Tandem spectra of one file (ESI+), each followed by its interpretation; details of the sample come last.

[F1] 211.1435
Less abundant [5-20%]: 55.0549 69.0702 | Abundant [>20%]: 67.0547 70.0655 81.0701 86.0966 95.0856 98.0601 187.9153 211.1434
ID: Likely formula C11H18N2O2 ([M+H]+, ion C11H19N2O2+). Class: Carboxylic acids and derivatives. RT 14 s.
Chance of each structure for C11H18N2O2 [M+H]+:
  Cyclo(proline-leucine), CC(C)CC1NC(=O)C2CCCN2C1=O 0.28
  none of these 0.72
Peak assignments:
  211.1434 precursor
  98.0601 C5H8NO+ loss of C6H11NO
  95.0856 C7H11+ loss of C4H8N2O2
  86.0966 C5H12N+ loss of C6H7NO2
  81.0701 C6H9+ loss of C5H10N2O2
  70.0655 C4H8N+ loss of C7H11NO2
  69.0702 C5H9+ loss of C6H10N2O2
  67.0547 C5H7+ loss of C6H12N2O2
  55.0549 C4H7+ loss of C7H12N2O2

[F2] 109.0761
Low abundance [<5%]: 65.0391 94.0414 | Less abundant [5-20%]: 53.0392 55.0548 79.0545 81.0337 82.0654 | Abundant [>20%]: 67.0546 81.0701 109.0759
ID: Likely formula C6H8N2 ([M+H]+, ion C6H9N2+). Class: Diazines. RT 21 s.
Chance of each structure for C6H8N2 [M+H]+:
  2,5-dimethylpyrazine, Cc1cnc(C)cn1 0.18
  2,6-dimethylpyrazine, Cc1cncc(C)n1 0.15
  2,3-dimethylpyrazine, Cc1nccnc1C 0.07
  none of these 0.60
Peak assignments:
  109.0759 precursor
  82.0654 C5H8N+ loss of HCN
  67.0546 C5H7+ loss of CH2N2
  65.0391 C5H5+ loss of CH4N2
  55.0548 C4H7+ loss of C2H2N2
  53.0392 C4H5+ loss of C2H4N2

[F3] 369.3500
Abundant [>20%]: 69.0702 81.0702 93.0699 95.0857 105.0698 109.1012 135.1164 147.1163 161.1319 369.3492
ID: Composition C27H45+; not identified further. Class: Steroids and steroid derivatives. RT 22 s.
Peak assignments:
  369.3492 precursor
  161.1319 C12H17+
  147.1163 C11H15+
  135.1164 C10H15+
  109.1012 C8H13+
  105.0698 C8H9+
  95.0857 C7H11+
  93.0699 C7H9+
  81.0702 C6H9+
  69.0702 C5H9+

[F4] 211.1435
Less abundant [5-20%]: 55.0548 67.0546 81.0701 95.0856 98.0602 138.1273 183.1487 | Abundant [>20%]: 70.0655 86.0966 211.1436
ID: Likely formula C11H18N2O2 ([M+H]+, ion C11H19N2O2+). Class: Carboxylic acids and derivatives. RT 25 s.
Chance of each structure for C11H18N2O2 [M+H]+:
  Cyclo(proline-leucine), CC(C)CC1NC(=O)C2CCCN2C1=O 0.48
  none of these 0.52
Peak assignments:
  211.1436 precursor
  183.1487 C10H19N2O+ loss of CO
  138.1273 C9H16N+ loss of C2H3NO2
  98.0602 C5H8NO+ loss of C6H11NO
  95.0856 C7H11+ loss of C4H8N2O2
  86.0966 C5H12N+ loss of C6H7NO2
  81.0701 C6H9+ loss of C5H10N2O2
  70.0655 C4H8N+ loss of C7H11NO2
  67.0546 C5H7+ loss of C6H12N2O2
  55.0548 C4H7+ loss of C7H12N2O2

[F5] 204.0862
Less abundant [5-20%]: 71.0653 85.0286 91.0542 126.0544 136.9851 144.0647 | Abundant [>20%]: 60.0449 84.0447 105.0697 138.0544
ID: Composition C8H14NO5+; not identified further. RT 30 s.
Chance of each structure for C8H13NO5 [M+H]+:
  CC1=NC2C(O1)OC(CO)C(O)C2O 0.21
  CC(=O)NC(C=O)C1OCC(O)C1O 0.04
  none of these 0.75
Peak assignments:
  144.0647 C6H10NO3+ loss of C2H4O2
  138.0544 C7H8NO2+ loss of CH6O3
  126.0544 C6H8NO2+ loss of C2H6O3
  91.0542 C7H7+ loss of CH7NO5
  85.0286 C4H5O2+ loss of C4H9NO3
  84.0447 C4H6NO+ loss of C4H8O4
  60.0449 C2H6NO+ loss of C6H8O4

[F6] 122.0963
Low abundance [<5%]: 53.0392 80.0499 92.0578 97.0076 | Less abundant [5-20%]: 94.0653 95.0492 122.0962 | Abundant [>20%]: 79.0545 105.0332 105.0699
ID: Composition C8H12N+; not identified further. Class: Benzene and substituted derivatives. RT 34 s.
Peak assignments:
  122.0962 precursor
  105.0699 C8H9+ loss of NH3
  94.0653 C6H8N+ loss of C2H4
  80.0499 C5H6N+ loss of C3H6
  79.0545 C6H7+ loss of C2H5N

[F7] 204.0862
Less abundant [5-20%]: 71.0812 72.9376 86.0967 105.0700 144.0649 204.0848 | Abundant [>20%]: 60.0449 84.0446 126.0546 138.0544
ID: Composition C8H14NO5+; not identified further. RT 41 s.
Peak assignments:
  204.0848 precursor
  144.0649 C6H10NO3+ loss of C2H4O2
  138.0544 C7H8NO2+ loss of CH6O3
  126.0546 C6H8NO2+ loss of C2H6O3
  86.0967 C5H12N+ loss of C3H2O5
  84.0446 C4H6NO+ loss of C4H8O4
  60.0449 C2H6NO+ loss of C6H8O4

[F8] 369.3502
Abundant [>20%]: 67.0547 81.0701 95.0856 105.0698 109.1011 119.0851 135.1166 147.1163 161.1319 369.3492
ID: Composition C27H45+; not identified further. Class: Steroids and steroid derivatives. RT 42 s.
Peak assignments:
  369.3492 precursor
  161.1319 C12H17+
  147.1163 C11H15+
  135.1166 C10H15+
  119.0851 C9H11+
  109.1011 C8H13+
  105.0698 C8H9+
  95.0856 C7H11+
  81.0701 C6H9+
  67.0547 C5H7+

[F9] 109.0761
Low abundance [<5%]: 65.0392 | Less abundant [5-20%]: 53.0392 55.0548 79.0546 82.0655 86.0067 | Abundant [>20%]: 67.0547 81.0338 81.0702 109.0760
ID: Likely formula C6H8N2 ([M+H]+, ion C6H9N2+). RT 44 s.
Chance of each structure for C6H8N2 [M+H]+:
  2,5-dimethylpyrazine, Cc1cnc(C)cn1 0.30
  2,6-dimethylpyrazine, Cc1cncc(C)n1 0.23
  none of these 0.47
Peak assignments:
  109.0760 precursor
  82.0655 C5H8N+ loss of HCN
  67.0547 C5H7+ loss of CH2N2
  65.0392 C5H5+ loss of CH4N2
  55.0548 C4H7+ loss of C2H2N2
  53.0392 C4H5+ loss of C2H4N2

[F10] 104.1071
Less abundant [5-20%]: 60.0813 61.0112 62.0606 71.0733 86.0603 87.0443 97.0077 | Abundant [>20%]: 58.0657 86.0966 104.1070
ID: Composition C5H14NO+; not identified further. Class: Organonitrogen compounds. RT 50 s.
Peak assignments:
  104.1070 precursor
  86.0966 C5H12N+ loss of H2O
  62.0606 C2H8NO+ loss of C3H6
  60.0813 C3H10N+ loss of C2H4O
  58.0657 C3H8N+ loss of C2H6O

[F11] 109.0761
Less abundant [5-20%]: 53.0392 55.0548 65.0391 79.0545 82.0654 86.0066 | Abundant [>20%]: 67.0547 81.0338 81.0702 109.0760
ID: Likely formula C6H8N2 ([M+H]+, ion C6H9N2+). RT 55 s.
Chance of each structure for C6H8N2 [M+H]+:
  2,5-dimethylpyrazine, Cc1cnc(C)cn1 0.30
  2,6-dimethylpyrazine, Cc1cncc(C)n1 0.23
  none of these 0.47
Peak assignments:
  109.0760 precursor
  82.0654 C5H8N+ loss of HCN
  67.0547 C5H7+ loss of CH2N2
  65.0391 C5H5+ loss of CH4N2
  55.0548 C4H7+ loss of C2H2N2
  53.0392 C4H5+ loss of C2H4N2

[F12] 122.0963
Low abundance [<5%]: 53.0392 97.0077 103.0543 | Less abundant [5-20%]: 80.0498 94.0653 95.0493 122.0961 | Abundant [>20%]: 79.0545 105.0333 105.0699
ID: Composition C8H12N+; not identified further. Class: Benzene and substituted derivatives. RT 56 s.
Peak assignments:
  122.0961 precursor
  105.0699 C8H9+ loss of NH3
  94.0653 C6H8N+ loss of C2H4
  80.0498 C5H6N+ loss of C3H6
  79.0545 C6H7+ loss of C2H5N

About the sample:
MS platform: Q Exactive Plus
Preparation in this study: Standard at 10 uM in 100% LC-MS-grade methanol, run on a C8 column, Q Exactive Plus.
This injection: method: C8 column, Q Exactive Plus; dose: 10 uM; material: octadecenamide; extract: 100% LC-MS-grade methanol; run type: standard
Project: Wildling Project Octadecenamide Standard
Keywords: Microbiome, Diet
MassIVE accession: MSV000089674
